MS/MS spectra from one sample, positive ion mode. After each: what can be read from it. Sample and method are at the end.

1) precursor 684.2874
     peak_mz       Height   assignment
      50.932            5
      56.925            5
      71.050           23     C4H7O+
      85.029           38    C4H5O2+
     129.055           14    C6H9O3+
     131.049            8     C9H7O+
     137.060           54    C8H9O2+
     161.060           18   C10H9O2+
     163.075           41  C10H11O2+
     175.076          100  C11H11O2+
     213.066           22
     250.275            7
     291.103           11  C19H15O3+
     309.087            8
     311.128           39  C19H19O4+
     323.127           40  C20H19O4+
     325.145           20  C20H21O4+
Assignment: C32H46NO15+; most likely C32H42O15 as [M+NH4]+. No structure assigned. Likely class: 2-arylbenzofuran flavonoids. RT = 4.6 min.
Ranked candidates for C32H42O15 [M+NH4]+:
- 6% COc1cc(C2Oc3c(OC)cc(C=CCOC4OC(COC5OC(C)C(O)C(O)C5O)C(O)C(O)C4O)cc3C2CO)ccc1O (in silico)
- 4% COc1cc(C2Oc3c(OC)cc(C=CCOC4OC(CO)C(O)C(O)C4O)cc3C2COC2OC(C)C(O)C(O)C2O)ccc1O (in silico)
- 90% not listed

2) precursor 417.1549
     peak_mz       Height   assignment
     167.070          100   C9H11O3+
     173.060           16   C11H9O2+
     181.050           63    C9H9O4+
     191.070           20  C11H11O3+
     193.086            2
     205.087            5  C12H13O3+
     233.080           15 C13H13O4+ loss of C9H12O4
     235.097            6 C13H15O4+ loss of C9H10O4
     381.133            3
     387.143           18 C21H23O7+ loss of CH2O
     399.141            3
     417.154           34 C22H25O8+ (precursor)
Assignment: The ion is C22H25O8+. Likely class: Furanoid lignans. RT = 5.1 min

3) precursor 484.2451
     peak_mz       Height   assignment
     178.123            3
     204.102           34 C12H14NO2+
     255.281            3
     275.102            4 C14H15N2O4+
     293.113            6 C14H17N2O5+ loss of C12H17NO
     313.154          100 C18H21N2O3+ loss of C8H13NO3
     331.164            5 C18H23N2O4+ loss of C8H11NO2
     452.218           26 C25H30N3O5+ loss of CH4O
     484.246           12 C26H34N3O6+ (precursor)
Assignment: The ion is C26H34N3O6+. RT = 4.6 min

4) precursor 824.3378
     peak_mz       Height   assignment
     149.060           11    C9H9O2+
     153.091            5   C9H13O2+
     167.070           12   C9H11O3+
     177.055           24   C10H9O3+
     181.049           25    C9H9O4+
     181.086           17  C10H13O3+
     191.070           51  C11H11O3+
     202.108           12  C9H16NO4+
     209.081          100  C11H13O4+
     219.102            7  C13H15O3+
     233.080            4  C13H13O4+
     235.097            5  C13H15O4+
     263.092           17  C14H15O5+
     267.101            4  C17H15O3+
     357.135            4
     385.128            9  C21H21O7+
     399.147            4
     417.155           17  C22H25O8+
Assignment: C39H54NO18+; most likely C39H50O18 as [M+NH4]+. No structure assigned. Likely class: Lignan glycosides. RT = 5.0 min.
Ranked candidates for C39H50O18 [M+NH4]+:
- 9% COc1cc(C2OCC3C(c4cc(OC)c(OC(CO)C(O)c5cc(OC)c(OC6OC(CO)C(O)C(O)C6O)c(OC)c5)c(OC)c4)OCC23)cc(OC)c1O
- 7% COc1cc(C(O)C(CO)Oc2c(OC)cc(C3OCC4C(c5cc(OC)c(OC6OC(CO)C(O)C(O)C6O)c(OC)c5)OCC34)cc2OC)cc(OC)c1O
- 84% not listed

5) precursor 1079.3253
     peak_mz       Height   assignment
      85.029            3
     145.028            7    C9H5O2+
     177.055           95   C10H9O3+
     287.055          100  C15H11O6+
     321.097            7  C16H17O7+
     339.107            8  C16H19O8+
     433.113           18 C21H21O10+
Assignment: The ion is C49H59O27+. Likely class: Flavonoids. RT = 4.2 min

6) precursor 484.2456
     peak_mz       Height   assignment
      53.079            4
      61.974            4
      82.877            5
     115.068            5
     119.097            4
     121.065            8     C8H9O+
     151.984            5
     204.102           75 C12H14NO2+
     222.113           23 C12H16NO3+
     313.155           86 C18H21N2O3+ loss of C8H13NO3
     452.219           17 C25H30N3O5+ loss of CH4O
     484.244          100 C26H34N3O6+ (precursor)
Assignment: The ion is C26H34N3O6+. RT = 4.7 min

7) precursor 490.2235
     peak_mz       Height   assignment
     107.050            2
     121.065            9     C8H9O+
     265.086            3  C17H13O3+
     297.112            9 C18H17O4+ loss of C11H15NO2
     352.154            9 C21H22NO4+ loss of C8H10O2
     403.154            2
     457.189            3
     460.211           14 C28H30NO5+ loss of CH2O
     472.212           65 C29H30NO5+ loss of H2O
     490.222          100 C29H32NO6+ (precursor)
Assignment: Level 4: C29H32NO6+. RT = 5.0 min

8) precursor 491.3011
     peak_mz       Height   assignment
      69.034           20     C4H5O+
      95.050            5     C6H7O+
     107.086            4     C8H11+
     113.060           21    C6H9O2+
     117.069            4
     145.086           17   C7H13O3+
     251.179            5    C19H23+
     293.190           12
     311.200           32 C21H27O2+ loss of C7H16O5
     329.211           13 C21H29O3+ loss of C7H14O4
     387.450            4
     473.290          100 C28H41O6+ loss of H2O
Assignment: C28H43O7+; most likely C28H42O7 as [M+H]+. No structure assigned. Likely class: Steroids and steroid derivatives. RT = 5.1 min.
Ranked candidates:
- 9% COC1CC(OC2CCC3(C)C(=CCC4C3C(=O)C3OC(C)C5CCC4(O)C35C)C2)OC(C)C1O as [M+H]+
- 8% COC1CC(OC2CCC3(C)C(=CCC4C3CC(O)C3(C)C(O)(C(C)=O)CCC43O)C2)OC(C)C1O as [M+H-H2O]+
- 6% COC1CC(OC2CCC3(C)C(=CCC4C3CCC3(C)C5C6COC43OC5CO6)C2)OC(C)C1O as [M+H]+
- 77% not listed

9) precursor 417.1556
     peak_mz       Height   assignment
     154.989            5
     167.070          100   C9H11O3+
     173.060           18   C11H9O2+
     181.049           64    C9H9O4+
     191.070           48  C11H11O3+
     205.087            8  C12H13O3+
     212.059            6
     233.081           15 C13H13O4+ loss of C9H12O4
     263.093            6
     387.145           21 C21H23O7+ loss of CH2O
     417.155           41 C22H25O8+ (precursor)
Assignment: The ion is C22H25O8+. Likely class: Furanoid lignans. RT = 5.0 min

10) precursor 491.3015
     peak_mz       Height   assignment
      63.041            3
      69.034           17     C4H5O+
      80.000            3
      95.050            4     C6H7O+
     113.060           23    C6H9O2+
     127.075            4
     145.086           13   C7H13O3+
     165.091            4  C10H13O2+
     167.071            4
     179.090            4
     293.189           13
     311.201           31 C21H27O2+ loss of C7H16O5
     329.210           11 C21H29O3+ loss of C7H14O4
     447.944            4
     463.189            4
     473.290          100 C28H41O6+ loss of H2O
Assignment: C28H43O7+; most likely C28H42O7 as [M+H]+. No structure assigned. Likely class: Steroids and steroid derivatives. RT = 5.1 min.
Ranked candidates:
- 9% COC1CC(OC2CCC3(C)C(=CCC4C3C(=O)C3OC(C)C5CCC4(O)C35C)C2)OC(C)C1O as [M+H]+
- 8% COC1CC(OC2CCC3(C)C(=CCC4C3CC(O)C3(C)C(O)(C(C)=O)CCC43O)C2)OC(C)C1O as [M+H-H2O]+
- 6% COC1CC(OC2CCC3(C)C(=CCC4C3CCC3(C)C5C6COC43OC5CO6)C2)OC(C)C1O as [M+H]+
- 77% not listed

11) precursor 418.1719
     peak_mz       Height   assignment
      52.069            3
      53.944            4
      91.055           49      C7H7+
      97.029            8    C5H5O2+
     114.879            4
     137.060           17    C8H9O2+
     193.086          100  C11H13O3+
     211.097           30  C11H15O4+
     383.332            5
Assignment: C18H28NO10+; most likely C18H24O10 as [M+NH4]+. No structure assigned. Likely class: Organooxygen compounds. RT = 4.7 min

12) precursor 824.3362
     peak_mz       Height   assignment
     121.066            5     C8H9O+
     136.901            6
     149.060           17    C9H9O2+
     153.091            8   C9H13O2+
     167.071           12   C9H11O3+
     177.055           20   C10H9O3+
     181.050           20    C9H9O4+
     181.086           19  C10H13O3+
     191.070           60  C11H11O3+
     207.064            7  C11H11O4+
     209.081          100  C11H13O4+
     263.092           15  C14H15O5+
     357.132            8  C20H21O6+
     367.122            7 C14H23O11+
     367.394            5
     417.153           26
     598.791            6
     747.188            6
Assignment: The ion is C39H54NO18+. Likely class: Lignan glycosides. RT = 4.8 min

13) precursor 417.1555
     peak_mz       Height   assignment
     121.027            3
     131.048            3
     167.070          100   C9H11O3+
     173.060           12   C11H9O2+
     181.050           75    C9H9O4+
     191.070           45  C11H11O3+
     205.087            5  C12H13O3+
     233.081           17 C13H13O4+ loss of C9H12O4
     235.097           12 C13H15O4+ loss of C9H10O4
     297.159            9
     387.141           24
     399.146            4 C22H23O7+ loss of H2O
     417.155           44 C22H25O8+ (precursor)
Assignment: The ion is C22H25O8+. Likely class: Furanoid lignans. RT = 5.0 min

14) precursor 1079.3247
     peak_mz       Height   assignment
      85.029            3
      94.975            3
     145.028            6    C9H5O2+
     168.003            3
     177.055           88   C10H9O3+
     195.065            3
     287.055          100  C15H11O6+
     321.096            5  C16H17O7+
     339.108            8  C16H19O8+
     433.114           22 C21H21O10+
     451.729            3
     477.318            3
     550.273            3
     732.382            4
     738.247            3
     763.413            4
     798.948            3
Assignment: C49H59O27+; most likely C49H58O27 as [M+H]+. No structure assigned. Likely class: Flavonoids. RT = 4.2 min.
Ranked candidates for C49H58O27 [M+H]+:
- 10% COc1cc(C=CC(=O)OCC2OC(Oc3cc(O)c4c(=O)c(OC5OC(COC6OC(C)C(O)C(O)C6O)C(O)C(O)C5OC5OC(C)C(O)C(O)C5O)c(-c5ccc(O)cc5)oc4c3)C(O)C(O)C2O)ccc1O (in silico)
- 4% COc1cc(C=CC(=O)OCC2OC(OC3C(Oc4c(-c5ccc(O)cc5)oc5cc(OC6OC(C)C(O)C(O)C6O)cc(O)c5c4=O)OC(COC4OC(C)C(O)C(O)C4O)C(O)C3O)C(O)C(O)C2O)ccc1O (in silico)
- 3% COc1cc(C=CC(=O)OCC2OC(Oc3cc(O)c4c(=O)c(OC5OC(COC6OC(C)C(O)C(O)C6O)C(O)C(O)C5O)c(-c5ccc(O)cc5)oc4c3)C(OC3OC(C)C(O)C(O)C3O)C(O)C2O)ccc1O (in silico)
- 83% not listed

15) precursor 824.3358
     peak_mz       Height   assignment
      90.108            5
      93.948            5
     103.063            5
     149.060            7    C9H9O2+
     167.071           17   C9H11O3+
     177.055           12   C10H9O3+
     181.050           38    C9H9O4+
     181.086           20  C10H13O3+
     191.070           30  C11H11O3+
     192.077            4
     193.087            7  C11H13O3+
     209.081          100  C11H13O4+
     219.101            5  C13H15O3+
     235.096            6  C13H15O4+
     239.866            5
     263.092           41  C14H15O5+
     348.342            5
     417.154           35  C22H25O8+
Assignment: C39H54NO18+; most likely C39H50O18 as [M+NH4]+. No structure assigned. Likely class: Lignan glycosides. RT = 5.1 min.
Ranked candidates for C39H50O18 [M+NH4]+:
- 9% COc1cc(C2OCC3C(c4cc(OC)c(OC(CO)C(O)c5cc(OC)c(OC6OC(CO)C(O)C(O)C6O)c(OC)c5)c(OC)c4)OCC23)cc(OC)c1O
- 7% COc1cc(C(O)C(CO)Oc2c(OC)cc(C3OCC4C(c5cc(OC)c(OC6OC(CO)C(O)C(O)C6O)c(OC)c5)OCC34)cc2OC)cc(OC)c1O
- 84% not listed

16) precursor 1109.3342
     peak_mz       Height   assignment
      85.029            3
     145.028            7    C9H5O2+
     177.055           76   C10H9O3+
     195.065            2
     317.065          100  C16H13O7+
     321.096            5  C16H17O7+
     339.107            8  C16H19O8+
     463.123           22 C22H23O11+
Assignment: The ion is C50H61O28+. Likely class: Flavonoids. RT = 4.2 min

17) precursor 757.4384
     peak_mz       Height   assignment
      85.029           14    C4H5O2+
      97.029            6    C5H5O2+
     109.065            6     C7H9O+
     115.076           14   C6H11O2+
     127.039            6    C6H7O3+
     143.086            6    C11H11+
     145.050            7    C6H9O4+
     147.117           15    C11H15+
     167.107            8  C10H15O2+
     171.117            6    C13H15+
     253.195           62    C19H25+
     271.205          100   C19H27O+
     283.242            6    C21H31+
     289.216           49  C19H29O2+
     415.248            6  C25H35O5+
     415.318            9
     451.269           88  C25H39O7+
     595.385           13 C33H55O9+ loss of C6H10O5
Assignment: C39H65O14+; most likely C39H64O14 as [M+H]+. No structure assigned. Likely class: Steroids and steroid derivatives. RT = 4.6 min

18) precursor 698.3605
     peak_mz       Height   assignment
      71.050           23     C4H7O+
      85.029           86    C4H5O2+
      91.039            7    C3H7O3+
      97.029           15    C5H5O2+
     111.044           12    C6H7O2+
     121.101           12     C9H13+
     123.117           35     C9H15+
     127.039           30    C6H7O3+
     129.055           35    C6H9O3+
     133.050            9    C5H9O4+
     140.098            6
     145.050           55    C6H9O4+
     147.065           19   C6H11O4+
     163.060            9   C6H11O5+
     193.159          100   C13H21O+
     207.065            9  C11H11O4+
     211.169           75  C13H23O2+
     273.096            8  C12H17O7+
Assignment: C31H56NO16+; most likely C31H52O16 as [M+NH4]+. No structure assigned. RT = 5.0 min

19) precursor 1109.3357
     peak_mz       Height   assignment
      85.029            3
     128.853            3
     145.029            5    C9H5O2+
     177.054           71   C10H9O3+
     226.836            3
     310.190            4
     317.065          100  C16H13O7+
     463.122           21 C22H23O11+
     638.320            4
     727.967            5
    1010.827            4
    1024.341            4
Assignment: C50H61O28+; most likely C50H60O28 as [M+H]+. No structure assigned. Likely class: Flavonoids. RT = 4.2 min

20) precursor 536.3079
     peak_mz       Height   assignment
      71.050           23     C4H7O+
      83.050            2
      85.029           25    C4H5O2+
      99.081           23    C6H11O+
     111.044            2
     121.101            8     C9H13+
     123.117           14     C9H15+
     129.055           20    C6H9O3+
     133.101            4
     135.117            2
     147.065            7   C6H11O4+
     163.112            2
     165.127            2
     175.148            3
     193.159          100   C13H21O+
     211.169           27  C13H23O2+
Assignment: C25H46NO11+; most likely C25H42O11 as [M+NH4]+. No structure assigned. RT = 5.1 min

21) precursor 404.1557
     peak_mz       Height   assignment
      75.045            2
      91.055           37      C7H7+
     137.060           13    C8H9O2+
     141.018            7    C6H5O4+
     193.086          100  C11H13O3+
     211.096           32 C11H15O4+ loss of C6H11NO6
     369.116            2
Assignment: C17H26NO10+; most likely C17H22O10 as [M+NH4]+. No structure assigned. Likely class: Organooxygen compounds. RT = 4.5 min.
Ranked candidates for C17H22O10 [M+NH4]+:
- 7% O=C(Cc1ccccc1)OCC(CO)OC1OC(C(=O)O)C(O)C(O)C1O (in silico)
- 4% O=C(Cc1ccccc1)OCC(O)COC1OC(C(=O)O)C(O)C(O)C1O (in silico)
- 89% not listed

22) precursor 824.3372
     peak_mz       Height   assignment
     149.060           13    C9H9O2+
     153.091            5   C9H13O2+
     167.070           14   C9H11O3+
     177.055           20   C10H9O3+
     181.050           27    C9H9O4+
     181.086           23  C10H13O3+
     191.070           55  C11H11O3+
     193.086            4
     195.066            4  C10H11O4+
     209.081          100  C11H13O4+
     219.102            5  C13H15O3+
     233.081            4  C13H13O4+
     235.096            4  C13H15O4+
     263.091           21  C14H15O5+
     357.134            6  C20H21O6+
     385.128           11  C21H21O7+
     399.144            4  C22H23O7+
     417.154           21  C22H25O8+
Assignment: C39H54NO18+; most likely C39H50O18 as [M+NH4]+. No structure assigned. Likely class: Lignan glycosides. RT = 5.0 min.
Ranked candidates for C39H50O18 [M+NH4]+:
- 9% COc1cc(C2OCC3C(c4cc(OC)c(OC(CO)C(O)c5cc(OC)c(OC6OC(CO)C(O)C(O)C6O)c(OC)c5)c(OC)c4)OCC23)cc(OC)c1O
- 7% COc1cc(C(O)C(CO)Oc2c(OC)cc(C3OCC4C(c5cc(OC)c(OC6OC(CO)C(O)C(O)C6O)c(OC)c5)OCC34)cc2OC)cc(OC)c1O
- 84% not listed

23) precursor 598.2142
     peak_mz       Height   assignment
      97.029           74    C5H5O2+
     107.050           11     C7H7O+
     165.055            9    C9H9O3+
     203.070          100  C12H11O3+
     249.076            9  C13H13O5+
     267.086           13  C13H15O6+
     411.127           12 C19H23O10+ loss of C8H13NO4
Assignment: C27H36NO14+; most likely C27H32O14 as [M+NH4]+. No structure assigned. RT = 4.4 min

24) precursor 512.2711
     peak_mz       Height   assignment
      69.034            3
      81.071            3
      85.029            5    C4H5O2+
      87.045            5    C4H7O2+
      97.029            7    C5H5O2+
     115.039           14    C5H7O3+
     121.102            3
     123.117           37     C9H15+
     130.023            3
     133.050           13    C5H9O4+
     137.132            4
     147.117           29    C11H15+
     161.797            3
     165.127           85   C11H17O+
     183.138          100  C11H19O2+
     201.148           70  C11H21O3+
     285.235            3
     379.214            4
Assignment: C22H42NO12+; most likely C22H38O12 as [M+NH4]+. No structure assigned. Likely class: Fatty Acyls. RT = 4.5 min

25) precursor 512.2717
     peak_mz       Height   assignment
      69.034            8     C4H5O+
      81.070            8      C6H9+
      85.029            6    C4H5O2+
      87.044           12    C4H7O2+
      97.029           22    C5H5O2+
     105.071            5      C8H9+
     115.039           48    C5H7O3+
     121.101            9     C9H13+
     123.117           69     C9H15+
     127.039            5    C6H7O3+
     133.050           37    C5H9O4+
     137.132            5    C10H17+
     145.049            5    C6H9O4+
     147.117           51    C11H15+
     150.076            6  C5H12NO4+
     165.127          100   C11H17O+
     183.138           38  C11H19O2+
     201.149            9  C11H21O3+
Assignment: C22H42NO12+; most likely C22H38O12 as [M+NH4]+. No structure assigned. Likely class: Fatty Acyls. RT = 4.6 min

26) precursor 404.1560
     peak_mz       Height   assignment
      75.045            3
      91.055           39      C7H7+
     137.060           13    C8H9O2+
     141.018            8    C6H5O4+
     193.086          100  C11H13O3+
     211.096           30 C11H15O4+ loss of C6H11NO6
     369.118            2
Assignment: C17H26NO10+; most likely C17H22O10 as [M+NH4]+. No structure assigned. Likely class: Organooxygen compounds. RT = 4.4 min.
Ranked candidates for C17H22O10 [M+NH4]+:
- 7% O=C(Cc1ccccc1)OCC(CO)OC1OC(C(=O)O)C(O)C(O)C1O (in silico)
- 4% O=C(Cc1ccccc1)OCC(O)COC1OC(C(=O)O)C(O)C(O)C1O (in silico)
- 89% not listed

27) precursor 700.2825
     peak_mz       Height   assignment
      85.029           12    C4H5O2+
     137.060           84    C8H9O2+
     161.061            7
     163.063            6
     163.075           29  C10H11O2+
     167.070           24   C9H11O3+
     175.075           82  C11H11O2+
     187.076            9  C12H11O2+
     199.074            7
     279.101           16  C18H15O3+
     291.102           18  C19H15O3+
     294.306            6
     311.127           64  C19H19O4+
     323.128           34  C20H19O4+
     325.143           16  C20H21O4+
     328.154          100 C19H22NO4+
     341.139           13  C20H21O5+
     538.242           17
Assignment: The ion is C32H46NO16+. Likely class: 2-arylbenzofuran flavonoids. RT = 4.3 min

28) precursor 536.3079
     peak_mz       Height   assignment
      71.050           37     C4H7O+
      83.050            6     C5H7O+
      85.029           47    C4H5O2+
     111.044            7    C6H7O2+
     121.101           13     C9H13+
     123.117           26     C9H15+
     127.039            3
     129.055           35    C6H9O3+
     145.050            3
     147.065           16   C6H11O4+
     151.112            2
     165.127            3
     193.159          100   C13H21O+
     211.169           46  C13H23O2+
Assignment: C25H46NO11+; most likely C25H42O11 as [M+NH4]+. No structure assigned. RT = 5.1 min

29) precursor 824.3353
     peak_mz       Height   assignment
     149.060           11    C9H9O2+
     159.915            4
     167.070           12   C9H11O3+
     177.055           11   C10H9O3+
     181.049           29    C9H9O4+
     181.086           15  C10H13O3+
     191.070           33  C11H11O3+
     209.081          100  C11H13O4+
     235.098            6  C13H15O4+
     238.967            5   C5H3O11+
     263.092           26  C14H15O5+
     356.309            5
     369.454            5
     373.125            5
     385.128           10  C21H21O7+
     417.154           25  C22H25O8+
     535.898            5
Assignment: C39H54NO18+; most likely C39H50O18 as [M+NH4]+. No structure assigned. Likely class: Lignan glycosides. RT = 5.1 min.
Ranked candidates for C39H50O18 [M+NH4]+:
- 9% COc1cc(C2OCC3C(c4cc(OC)c(OC(CO)C(O)c5cc(OC)c(OC6OC(CO)C(O)C(O)C6O)c(OC)c5)c(OC)c4)OCC23)cc(OC)c1O
- 7% COc1cc(C(O)C(CO)Oc2c(OC)cc(C3OCC4C(c5cc(OC)c(OC6OC(CO)C(O)C(O)C6O)c(OC)c5)OCC34)cc2OC)cc(OC)c1O
- 84% not listed

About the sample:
Species: Cereus peruvianus
Acquired on: Orbitrap Fusion
Material: leaf
Setting: botanical garden, adult live plants
Dataset: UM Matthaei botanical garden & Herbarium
